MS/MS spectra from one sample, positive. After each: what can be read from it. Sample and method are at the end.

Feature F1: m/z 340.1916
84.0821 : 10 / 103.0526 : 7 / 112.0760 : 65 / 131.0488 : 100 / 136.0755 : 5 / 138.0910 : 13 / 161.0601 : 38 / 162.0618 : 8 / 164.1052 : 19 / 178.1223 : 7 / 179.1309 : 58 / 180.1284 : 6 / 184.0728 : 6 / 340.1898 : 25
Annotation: Composition C21H26NO3+; not identified further. Class: Benzodioxoles. Confidence 0.99. Retention 423 s.
Peak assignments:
  84.0821 C5H10N+
  103.0526 C8H7+
  112.0760 C6H10NO+
  131.0488 C9H7O+
  136.0755 C8H10NO+
  138.0910 C8H12NO+
  161.0601 C10H9O2+ (loss of C11H17NO)
  178.1223 C11H16NO+ (loss of C10H10O2)
  340.1898 C21H26NO3+ (precursor)

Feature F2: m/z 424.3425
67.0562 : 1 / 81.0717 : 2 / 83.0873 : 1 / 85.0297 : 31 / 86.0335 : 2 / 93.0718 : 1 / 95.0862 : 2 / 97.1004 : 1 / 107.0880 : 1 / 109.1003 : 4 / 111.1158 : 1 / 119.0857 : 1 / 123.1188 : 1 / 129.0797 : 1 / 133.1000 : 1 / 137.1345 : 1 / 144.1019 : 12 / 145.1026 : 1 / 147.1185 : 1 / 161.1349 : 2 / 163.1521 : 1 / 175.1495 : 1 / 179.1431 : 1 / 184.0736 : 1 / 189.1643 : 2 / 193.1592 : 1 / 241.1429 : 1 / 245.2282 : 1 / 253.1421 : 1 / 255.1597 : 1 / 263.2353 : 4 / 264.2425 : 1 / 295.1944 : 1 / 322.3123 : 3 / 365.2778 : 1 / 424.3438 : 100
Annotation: Lipid CAR 18:2 (C25H46NO4, [M]+); chains and positions are not fixed. Confidence 0.92. Retention 428 s.
Peak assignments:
  85.0297 C4H5O2+
  95.0862 C7H11+
  109.1003 C8H13+
  144.1019 C7H14NO2+
  147.1185 C11H15+
  189.1643 C14H21+
  245.2282 C18H29+ (loss of C7H17NO4)
  263.2353 C18H31O+ (loss of C7H15NO3)
  322.3123 C21H40NO+ (loss of C4H6O3)
  424.3438 C25H46NO4+ (precursor)

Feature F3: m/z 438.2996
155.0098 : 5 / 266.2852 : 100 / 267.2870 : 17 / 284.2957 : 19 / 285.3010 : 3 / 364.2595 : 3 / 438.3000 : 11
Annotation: Level 3: C21H44NO6P | [M+H]+ | LPE O-16:1 or isomer. Retention 429 s.
Peak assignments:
  155.0098 C3H8O5P+
  266.2852 C18H36N+ (loss of C3H9O6P)
  284.2957 C18H38NO+ (loss of C3H7O5P)
  364.2595 C18H39NO4P+ (loss of C3H6O2)
  438.3000 C21H45NO6P+ (precursor)

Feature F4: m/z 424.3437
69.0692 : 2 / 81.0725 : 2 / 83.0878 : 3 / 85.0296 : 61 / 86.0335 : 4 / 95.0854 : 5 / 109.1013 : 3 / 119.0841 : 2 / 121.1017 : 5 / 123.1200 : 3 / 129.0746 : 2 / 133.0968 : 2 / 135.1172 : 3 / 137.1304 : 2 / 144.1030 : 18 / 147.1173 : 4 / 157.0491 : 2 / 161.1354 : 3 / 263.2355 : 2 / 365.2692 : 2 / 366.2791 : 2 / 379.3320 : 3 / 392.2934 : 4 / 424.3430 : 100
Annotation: acylcarnitine; CAR 18:2; C25H45NO4; [M+H]+. The chain is known only by its carbons and double bonds. Retention 431 s.
Peak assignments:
  85.0296 C4H5O2+
  95.0854 C7H11+
  109.1013 C8H13+
  121.1017 C9H13+
  135.1172 C10H15+
  144.1030 C7H14NO2+
  147.1173 C11H15+
  424.3430 C25H46NO4+ (precursor)

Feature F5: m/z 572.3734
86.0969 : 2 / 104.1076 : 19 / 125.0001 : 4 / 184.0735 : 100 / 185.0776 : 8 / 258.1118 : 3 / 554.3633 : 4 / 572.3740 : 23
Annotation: Lipid: LPC 22:4 (C30H54NO7P, [M+H]+). The chain is known only by its carbons and double bonds. Retention 437 s.
Peak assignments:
  104.1076 C5H14NO+
  125.0001 C2H6O4P+
  184.0735 C5H15NO4P+
  572.3740 C30H55NO7P+ (precursor)

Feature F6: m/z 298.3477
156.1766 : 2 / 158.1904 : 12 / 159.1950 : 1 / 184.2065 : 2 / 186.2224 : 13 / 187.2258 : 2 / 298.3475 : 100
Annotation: Composition C20H44N+; not identified further. Class: Organonitrogen compounds. Confidence 1.00. Retention 439 s.
Peak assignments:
  158.1904 C10H24N+ (loss of C10H20)
  184.2065 C12H26N+ (loss of C8H18)
  186.2224 C12H28N+ (loss of C8H16)
  298.3475 C20H44N+ (precursor)

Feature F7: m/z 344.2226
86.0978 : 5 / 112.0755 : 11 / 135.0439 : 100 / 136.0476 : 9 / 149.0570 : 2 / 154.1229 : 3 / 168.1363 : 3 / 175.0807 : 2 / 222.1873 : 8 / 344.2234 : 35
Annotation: Level 2: Piperolein B | C21H29NO3 | [M+H]+ | O=C(CCCCCCC=Cc1ccc2c(c1)OCO2)N1CCCCC1. Retention 441 s.
Peak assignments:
  86.0978 C5H12N+ (*N1CCCCC1)
  112.0755 C6H10NO+ (*C(=O)N1CCCCC1)
  135.0439 C8H7O2+
  154.1229 C9H16NO+ (*CCCC(=O)N1CCCCC1)
  222.1873 C14H24NO+ (*C=CCCCCCCC(=O)N1CCCCC1)
  344.2234 C21H30NO3+ (precursor)

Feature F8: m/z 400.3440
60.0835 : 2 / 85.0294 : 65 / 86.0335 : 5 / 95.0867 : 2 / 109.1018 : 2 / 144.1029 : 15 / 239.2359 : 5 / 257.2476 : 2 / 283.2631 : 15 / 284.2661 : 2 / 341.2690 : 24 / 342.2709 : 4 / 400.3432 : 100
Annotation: Lipid: CAR 16:0 (C23H45NO4, [M+H]+). Branching and the place of the chain on the backbone are not determined. Retention 443 s.
Peak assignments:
  85.0294 C4H5O2+
  144.1029 C7H14NO2+
  239.2359 C16H31O+ (loss of C7H15NO3)
  283.2631 C18H35O2+ (loss of C5H11NO2)
  341.2690 C20H37O4+ (loss of C3H9N)
  400.3432 C23H46NO4+ (precursor)

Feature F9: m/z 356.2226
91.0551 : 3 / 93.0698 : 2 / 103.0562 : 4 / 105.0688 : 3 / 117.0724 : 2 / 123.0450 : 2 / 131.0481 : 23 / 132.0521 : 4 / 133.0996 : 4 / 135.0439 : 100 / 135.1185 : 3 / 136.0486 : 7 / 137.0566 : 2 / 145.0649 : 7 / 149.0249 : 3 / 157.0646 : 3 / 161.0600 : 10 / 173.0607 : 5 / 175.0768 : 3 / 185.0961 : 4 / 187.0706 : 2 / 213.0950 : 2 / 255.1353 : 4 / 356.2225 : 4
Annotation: Composition C22H30NO3+; not identified further. Confidence 1.00. Retention 445 s.
Peak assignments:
  131.0481 C9H7O+
  135.0439 C8H7O2+
  145.0649 C10H9O+
  161.0600 C10H9O2+ (loss of C12H21NO)
  173.0607 C11H9O2+ (loss of C11H21NO)
  356.2225 C22H30NO3+ (precursor)

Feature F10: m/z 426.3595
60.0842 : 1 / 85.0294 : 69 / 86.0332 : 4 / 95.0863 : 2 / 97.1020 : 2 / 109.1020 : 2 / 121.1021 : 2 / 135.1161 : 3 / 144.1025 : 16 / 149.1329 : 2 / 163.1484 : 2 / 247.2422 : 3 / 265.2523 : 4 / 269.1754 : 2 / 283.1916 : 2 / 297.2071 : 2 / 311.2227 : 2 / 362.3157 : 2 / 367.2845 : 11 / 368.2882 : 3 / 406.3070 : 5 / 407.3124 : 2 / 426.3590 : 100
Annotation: Level 3: CAR 18:1 | C25H47NO4 | [M+H]+. Double-bond position and branching are not determined. Retention 454 s.
Peak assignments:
  85.0294 C4H5O2+
  144.1025 C7H14NO2+
  265.2523 C18H33O+ (loss of C7H15NO3)
  367.2845 C22H39O4+ (loss of C3H9N)
  426.3590 C25H48NO4+ (precursor)

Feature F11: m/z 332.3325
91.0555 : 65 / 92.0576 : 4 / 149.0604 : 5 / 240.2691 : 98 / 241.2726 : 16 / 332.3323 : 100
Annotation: Composition C23H42N+; not identified further. Confidence 1.00. Retention 455 s.
Peak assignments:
  91.0555 C7H7+
  240.2691 C16H34N+ (loss of C7H8)
  332.3323 C23H42N+ (precursor)

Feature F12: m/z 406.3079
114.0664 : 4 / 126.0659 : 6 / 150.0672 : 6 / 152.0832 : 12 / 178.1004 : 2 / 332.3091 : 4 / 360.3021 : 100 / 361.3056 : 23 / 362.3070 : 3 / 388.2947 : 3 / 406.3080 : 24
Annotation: C23H40N3O3+; most likely C23H39N3O3 as [M+H]+. No structure assigned. Confidence 0.92. Retention 460 s.
Peak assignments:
  126.0659 C5H8N3O+
  150.0672 C7H8N3O+
  360.3021 C22H38N3O+ (loss of CH2O2)
  406.3080 C23H40N3O3+ (precursor)

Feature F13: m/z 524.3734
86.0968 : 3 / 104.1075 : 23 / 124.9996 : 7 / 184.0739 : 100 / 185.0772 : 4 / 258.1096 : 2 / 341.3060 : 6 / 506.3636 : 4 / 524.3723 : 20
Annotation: lysophosphatidylcholine; LPC 18:0; C26H54NO7P; [M+H]+. Retention 460 s.
Peak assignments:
  104.1075 C5H14NO+
  124.9996 C2H6O4P+
  341.3060 C21H41O3+ (loss of C5H14NO4P)
  506.3636 C26H53NO6P+ (loss of H2O)
  524.3723 C26H55NO7P+ (precursor)

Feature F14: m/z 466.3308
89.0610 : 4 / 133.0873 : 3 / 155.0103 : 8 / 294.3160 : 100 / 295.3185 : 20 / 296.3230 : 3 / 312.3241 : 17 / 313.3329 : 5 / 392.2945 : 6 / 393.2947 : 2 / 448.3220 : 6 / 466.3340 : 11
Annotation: C23H49NO6P+; most likely C23H48NO6P as [M+H]+. No structure assigned. Class: Glycerophospholipids. Confidence 0.98. Retention 467 s.
Peak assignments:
  155.0103 C3H8O5P+
  294.3160 C20H40N+ (loss of C3H9O6P)
  312.3241 C20H42NO+ (loss of C3H7O5P)
  392.2945 C20H43NO4P+ (loss of C3H6O2)
  448.3220 C23H47NO5P+ (loss of H2O)
  466.3340 C23H49NO6P+ (precursor)
Structure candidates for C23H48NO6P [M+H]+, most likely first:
  CCCCCCCCC=CCCCCCCCCNCCOP(=O)(O)OCC(O)CO (in silico) 0.09
  not listed 0.91

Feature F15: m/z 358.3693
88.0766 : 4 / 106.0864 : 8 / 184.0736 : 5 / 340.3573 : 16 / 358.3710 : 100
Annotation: Composition C22H48NO2+; not identified further. Confidence 1.00. Retention 467 s.
Peak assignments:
  340.3573 C22H46NO+ (loss of H2O)
  358.3710 C22H48NO2+ (precursor)

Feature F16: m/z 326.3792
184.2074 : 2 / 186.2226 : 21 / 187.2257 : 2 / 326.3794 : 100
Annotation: Didecyl-dimethylammonium, CCCCCCCCCC[N+](C)(C)CCCCCCCCCC or a close isomer (C22H48N, [M]+). Confidence 0.96. Retention 475 s.
Peak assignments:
  184.2074 C12H26N+ (loss of C10H22)
  186.2226 C12H28N+ (loss of C10H20)
  326.3794 C22H48N+ (precursor)
Structure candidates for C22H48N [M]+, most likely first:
  Didecyl-dimethylammonium, CCCCCCCCCC[N+](C)(C)CCCCCCCCCC 0.96
  not listed 0.04

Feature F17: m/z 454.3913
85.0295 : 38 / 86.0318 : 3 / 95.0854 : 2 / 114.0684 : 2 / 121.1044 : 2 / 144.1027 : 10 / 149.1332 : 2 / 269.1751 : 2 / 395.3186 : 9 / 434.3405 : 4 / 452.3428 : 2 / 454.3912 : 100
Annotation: Level 3: CAR 20:1 | C27H51NO4 | [M+H]+. The chain is known only by its carbons and double bonds. Retention 490 s.
Peak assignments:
  85.0295 C4H5O2+
  95.0854 C7H11+
  144.1027 C7H14NO2+
  149.1332 C11H17+
  269.1751 C15H25O4+ (loss of C12H27N)
  395.3186 C24H43O4+ (loss of C3H9N)
  454.3912 C27H52NO4+ (precursor)

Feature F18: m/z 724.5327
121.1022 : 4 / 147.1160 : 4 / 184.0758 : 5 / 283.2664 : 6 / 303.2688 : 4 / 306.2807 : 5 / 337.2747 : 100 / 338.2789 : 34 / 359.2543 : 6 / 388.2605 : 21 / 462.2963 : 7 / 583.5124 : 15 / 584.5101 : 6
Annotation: C41H75NO7P+; most likely C41H74NO7P as [M+H]+. No structure assigned. Class: Glycerophospholipids. Confidence 0.97. Retention 492 s.
Peak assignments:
  147.1160 C11H15+
  184.0758 C12H10NO+
  303.2688 C21H35O+
  306.2807 C20H36NO+
  337.2747 C21H37O3+
  359.2543 C23H35O3+
  462.2963 C23H45NO6P+
  583.5124 C39H67O3+ (loss of C2H8NO4P)

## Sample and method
Source given for the study: food metagenome
Acquired on: maXis
Extract: ethanol-water
Material: food
Method: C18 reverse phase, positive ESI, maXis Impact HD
Data set: GFOP - Food - Plate1-26;28
